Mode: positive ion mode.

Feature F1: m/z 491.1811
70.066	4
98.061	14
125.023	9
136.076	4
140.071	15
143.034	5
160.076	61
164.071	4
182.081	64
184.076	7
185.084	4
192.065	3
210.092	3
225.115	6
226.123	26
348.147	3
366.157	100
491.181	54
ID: Ion C27H27N2O7+, likely [M+H]+ of C27H26N2O7; structure open. Retention 14.8 min.
Assigned peaks: m/z 70.066 C4H8N+; m/z 98.061 C5H8NO+; m/z 125.023 C6H5O3+; m/z 136.076 C8H10NO+; m/z 140.071 C7H10NO2+; m/z 143.034 C6H7O4+; m/z 160.076 C10H10NO+; m/z 182.081 C9H12NO3+; m/z 184.076 C12H10NO+; m/z 226.123 C15H16NO+; m/z 366.157 C21H22N2O4+•; m/z 491.181 C27H27N2O7+ (precursor)

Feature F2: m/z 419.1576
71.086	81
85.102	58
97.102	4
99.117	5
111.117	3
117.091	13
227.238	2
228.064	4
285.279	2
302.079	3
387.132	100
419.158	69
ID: Ion C22H24N2NaO5+, likely [M+Na]+ of C22H24N2O5; structure open. This ion alone may not settle the call. Retention 14.9 min.
Assigned peaks: m/z 71.086 C5H11+; m/z 85.102 C6H13+; m/z 97.102 C7H13+; m/z 99.117 C7H15+; m/z 117.091 C6H13O2+; m/z 387.132 C21H20N2NaO4+ (loss of CH4O); m/z 419.158 C22H24N2NaO5+ (precursor)

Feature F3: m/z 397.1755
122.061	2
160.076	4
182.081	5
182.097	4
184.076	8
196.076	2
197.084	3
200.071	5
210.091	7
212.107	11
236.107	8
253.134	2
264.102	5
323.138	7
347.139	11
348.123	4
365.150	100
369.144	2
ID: Ion C22H25N2O5+, likely [M+H]+ of C22H24N2O5; structure open. Retention 14.9 min.
Assigned peaks: m/z 160.076 C10H10NO+; m/z 182.081 C9H12NO3+; m/z 184.076 C12H10NO+; m/z 200.071 C12H10NO2+ (loss of C10H15NO3); m/z 210.091 C14H12NO+ (loss of C8H13NO4); m/z 212.107 C14H14NO+ (loss of C8H11NO4); m/z 236.107 C16H14NO+ (loss of C6H11NO4); m/z 264.102 C17H14NO2+ (loss of C5H11NO3); m/z 347.139 C21H19N2O3+ (loss of CH6O2); m/z 365.150 C21H21N2O4+ (loss of CH4O)

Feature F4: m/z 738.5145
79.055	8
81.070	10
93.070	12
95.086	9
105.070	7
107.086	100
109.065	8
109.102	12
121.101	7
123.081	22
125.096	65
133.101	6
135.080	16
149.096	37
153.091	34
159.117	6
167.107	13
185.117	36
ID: Ion C41H72NO10+, likely [M+NH4]+ of C41H68O10; structure open. Retention 15.0 min.
Assigned peaks: m/z 79.055 C6H7+; m/z 81.070 C6H9+; m/z 93.070 C7H9+; m/z 95.086 C7H11+; m/z 105.070 C8H9+; m/z 107.086 C8H11+; m/z 109.065 C7H9O+; m/z 109.102 C8H13+; m/z 121.101 C9H13+; m/z 123.081 C8H11O+; m/z 125.096 C8H13O+; m/z 133.101 C10H13+; m/z 135.080 C9H11O+; m/z 149.096 C10H13O+; m/z 153.091 C9H13O2+; m/z 159.117 C12H15+; m/z 167.107 C10H15O2+; m/z 185.117 C10H17O3+

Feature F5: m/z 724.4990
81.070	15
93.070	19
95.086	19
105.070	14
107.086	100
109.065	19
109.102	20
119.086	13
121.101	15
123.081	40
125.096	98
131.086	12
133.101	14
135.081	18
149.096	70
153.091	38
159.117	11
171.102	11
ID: Ion C40H70NO10+, likely [M+NH4]+ of C40H66O10; structure open. Retention 15.1 min.
Candidates for C40H66O10 [M+NH4]+, with the chance of each: COC1CC(CC2CCC(C)C(C(C)C(=O)O)O2)OC2(OC(C)(C3CCC(C)(C4OC(C5OC(C=O)C(C)CC5C)CC4C)O3)CC2C)C1C 0.45; something else 0.55
Assigned peaks: m/z 81.070 C6H9+; m/z 93.070 C7H9+; m/z 95.086 C7H11+; m/z 105.070 C8H9+; m/z 107.086 C8H11+; m/z 109.065 C7H9O+; m/z 109.102 C8H13+; m/z 119.086 C9H11+; m/z 121.101 C9H13+; m/z 123.081 C8H11O+; m/z 125.096 C8H13O+; m/z 131.086 C10H11+; m/z 133.101 C10H13+; m/z 135.081 C9H11O+; m/z 149.096 C10H13O+; m/z 153.091 C9H13O2+; m/z 159.117 C12H15+; m/z 171.102 C9H15O3+

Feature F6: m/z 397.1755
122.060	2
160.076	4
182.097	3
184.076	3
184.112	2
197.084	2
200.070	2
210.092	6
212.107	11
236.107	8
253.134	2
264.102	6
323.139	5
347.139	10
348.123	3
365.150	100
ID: Ion C22H25N2O5+, likely [M+H]+ of C22H24N2O5; structure open. Retention 15.4 min.
Assigned peaks: m/z 210.092 C14H12NO+ (loss of C8H13NO4); m/z 212.107 C14H14NO+ (loss of C8H11NO4); m/z 236.107 C16H14NO+ (loss of C6H11NO4); m/z 264.102 C17H14NO2+ (loss of C5H11NO3); m/z 347.139 C21H19N2O3+ (loss of CH6O2); m/z 365.150 C21H21N2O4+ (loss of CH4O)

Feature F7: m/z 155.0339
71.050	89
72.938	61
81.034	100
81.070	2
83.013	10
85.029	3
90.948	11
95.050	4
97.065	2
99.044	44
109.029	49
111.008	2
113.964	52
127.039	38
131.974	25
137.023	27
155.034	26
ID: Ion formula C7H7O4+; adduct and structure open. Possibly formed in the source. Retention 15.6 min.
Assigned peaks: m/z 71.050 C4H7O+ (loss of C3O3); m/z 81.034 C5H5O+ (loss of C2H2O3); m/z 83.013 C4H3O2+ (loss of C3H4O2); m/z 99.044 C5H7O2+ (loss of C2O2); m/z 109.029 C6H5O2+ (loss of CH2O2); m/z 127.039 C6H7O3+ (loss of CO); m/z 137.023 C7H5O3+ (loss of H2O); m/z 155.034 C7H7O4+ (precursor)

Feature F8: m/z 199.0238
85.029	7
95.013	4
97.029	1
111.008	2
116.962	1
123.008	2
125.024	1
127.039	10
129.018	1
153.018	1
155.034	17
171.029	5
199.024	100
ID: Ion formula C8H7O6+; adduct and structure open. Retention 15.7 min.
Assigned peaks: m/z 85.029 C4H5O2+ (loss of C4H2O4); m/z 95.013 C5H3O2+ (loss of C3H4O4); m/z 97.029 C5H5O2+ (loss of C3H2O4); m/z 111.008 C5H3O3+ (loss of C3H4O3); m/z 125.024 C6H5O3+ (loss of C2H2O3); m/z 127.039 C6H7O3+ (loss of C2O3); m/z 129.018 C5H5O4+ (loss of C3H2O2); m/z 155.034 C7H7O4+ (loss of CO2); m/z 171.029 C7H7O5+ (loss of CO); m/z 199.024 C8H7O6+ (precursor)

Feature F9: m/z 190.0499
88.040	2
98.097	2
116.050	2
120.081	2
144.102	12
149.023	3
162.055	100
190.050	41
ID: Ion C10H8NO3+, likely [M+H]+ of C10H7NO3; structure open. Likely class: Quinolines and derivatives. Retention 15.8 min.
Candidates for C10H7NO3 [M+H]+, with the chance of each: Kynurenic acid, O=C(O)c1cc(=O)c2ccccc2[nH]1 0.30; 8-hydroxy-2-quinolinecarboxylic acid, O=C(O)c1ccc2cccc(O)c2n1 0.04; something else 0.66
Assigned peaks: m/z 162.055 C9H8NO2+ (loss of CO); m/z 190.050 C10H8NO3+ (precursor)

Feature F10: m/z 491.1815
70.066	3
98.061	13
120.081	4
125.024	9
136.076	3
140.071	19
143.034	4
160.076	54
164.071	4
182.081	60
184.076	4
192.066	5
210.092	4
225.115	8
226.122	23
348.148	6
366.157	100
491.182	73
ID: Ion C27H27N2O7+, likely [M+H]+ of C27H26N2O7; structure open. Retention 15.8 min.
Assigned peaks: m/z 98.061 C5H8NO+; m/z 125.024 C6H5O3+; m/z 140.071 C7H10NO2+; m/z 143.034 C6H7O4+; m/z 160.076 C10H10NO+; m/z 182.081 C9H12NO3+; m/z 184.076 C12H10NO+; m/z 192.066 C10H10NO3+; m/z 226.122 C15H16NO+; m/z 366.157 C21H22N2O4+•; m/z 491.182 C27H27N2O7+ (precursor)

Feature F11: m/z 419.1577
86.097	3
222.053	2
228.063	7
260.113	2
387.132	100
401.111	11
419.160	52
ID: Ion C22H24N2NaO5+, likely [M+Na]+ of C22H24N2O5; structure open. This ion alone may not settle the call. Retention 15.8 min.
Assigned peaks: m/z 228.063 C11H11NNaO3+ (loss of C11H13NO2); m/z 387.132 C21H20N2NaO4+ (loss of CH4O); m/z 419.160 C22H24N2NaO5+ (precursor)

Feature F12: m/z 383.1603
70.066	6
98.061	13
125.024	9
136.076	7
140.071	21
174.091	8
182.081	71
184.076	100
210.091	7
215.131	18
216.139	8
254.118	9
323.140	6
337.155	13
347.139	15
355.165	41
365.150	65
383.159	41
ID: Formula C21H22N2O5 ([M+H]+), rings plus double bonds: 12. No structure assigned. Retention 15.8 min.
Assigned peaks: m/z 70.066 C4H8N+; m/z 98.061 C5H8NO+; m/z 125.024 C6H5O3+; m/z 136.076 C8H10NO+; m/z 140.071 C7H10NO2+; m/z 174.091 C11H12NO+; m/z 182.081 C9H12NO3+; m/z 184.076 C12H10NO+ (loss of C9H13NO4); m/z 210.091 C14H12NO+ (loss of C7H11NO4); m/z 215.131 C14H17NO+•; m/z 216.139 C14H18NO+ (loss of C7H5NO4); m/z 254.118 C16H16NO2+ (loss of C5H7NO3); m/z 323.140 C19H19N2O3+ (loss of C2H4O2); m/z 337.155 C20H21N2O3+ (loss of CH2O2); m/z 347.139 C21H19N2O3+ (loss of 2 H2O); m/z 355.165 C20H23N2O4+ (loss of CO); m/z 365.150 C21H21N2O4+ (loss of H2O); m/z 383.159 C21H23N2O5+ (precursor)

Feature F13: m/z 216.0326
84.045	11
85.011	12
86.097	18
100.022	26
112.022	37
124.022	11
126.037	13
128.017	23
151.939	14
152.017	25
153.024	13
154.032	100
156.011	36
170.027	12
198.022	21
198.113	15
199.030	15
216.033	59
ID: Ion C8H10NO4S+, likely [M+H]+ of C8H9NO4S; structure open. Retention 15.8 min.
Candidates for C8H9NO4S [M+H]+, with the chance of each: O=C(O)C1=C(CO)CSC2CC(=O)N12 0.13; 2-(thiophen-2-ylamino)butanedioic acid, O=C(O)CC(Nc1cccs1)C(=O)O 0.04; O=C(O)C1C(=CCO)SC2CC(=O)N21 0.03; something else 0.80
Assigned peaks: m/z 84.045 C4H6NO+ (loss of C4H4O3S); m/z 85.011 C4H5S+ (loss of C4H5NO4); m/z 100.022 C4H6NS+ (loss of C4H4O4); m/z 112.022 C5H6NS+ (loss of C3H4O4); m/z 124.022 C6H6NS+ (loss of C2H4O4); m/z 126.037 C6H8NS+ (loss of C2H2O4); m/z 128.017 C5H6NOS+ (loss of C3H4O3); m/z 152.017 C7H6NOS+ (loss of CH2O2 + H2O); m/z 153.024 C7H7NOS+•; m/z 154.032 C7H8NOS+ (loss of CH2O3); m/z 156.011 C6H6NO2S+ (loss of C2H4O2); m/z 170.027 C7H8NO2S+ (loss of CH2O2); m/z 198.022 C8H8NO3S+ (loss of H2O); m/z 199.030 C8H9NO3S+•; m/z 216.033 C8H10NO4S+ (precursor)

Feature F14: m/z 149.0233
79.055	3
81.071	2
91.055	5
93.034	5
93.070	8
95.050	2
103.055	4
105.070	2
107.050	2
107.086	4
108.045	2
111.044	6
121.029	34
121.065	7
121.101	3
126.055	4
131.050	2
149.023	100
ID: Ion formula C8H5O3+; adduct and structure open. Retention 15.9 min.
Assigned peaks: m/z 93.034 C6H5O+ (loss of C2O2); m/z 121.029 C7H5O2+ (loss of CO); m/z 149.023 C8H5O3+ (precursor)

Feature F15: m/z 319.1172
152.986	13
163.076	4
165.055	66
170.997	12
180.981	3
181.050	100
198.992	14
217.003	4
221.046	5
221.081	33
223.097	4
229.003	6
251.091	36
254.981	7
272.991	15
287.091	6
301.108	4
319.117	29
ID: C17H18O6, [M+H]+: Dechlorogriseofulvin or an isomer (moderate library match). COC1=CC(=O)CC(C)C12Oc1cc(OC)cc(OC)c1C2=O. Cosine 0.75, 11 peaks. Retention 15.9 min.
Assigned peaks: m/z 163.076 C10H11O2+ (loss of C7H8O4); m/z 165.055 C9H9O3+ (loss of C8H10O3); m/z 181.050 C9H9O4+ (loss of C8H10O2); m/z 221.081 C12H13O4+ (loss of C5H6O2); m/z 223.097 C12H15O4+ (loss of C5H4O2); m/z 251.091 C13H15O5+ (loss of C4H4O); m/z 287.091 C16H15O5+ (loss of CH4O); m/z 319.117 C17H19O6+ (precursor)

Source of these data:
Study organism: Streptomyces
Instrument: Q Exactive
Study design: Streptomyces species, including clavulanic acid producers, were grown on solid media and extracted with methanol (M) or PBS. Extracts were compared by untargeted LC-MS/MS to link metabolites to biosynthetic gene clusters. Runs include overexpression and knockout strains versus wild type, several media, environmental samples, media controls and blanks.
Genotype: wild type
Extract: methanol
Dataset: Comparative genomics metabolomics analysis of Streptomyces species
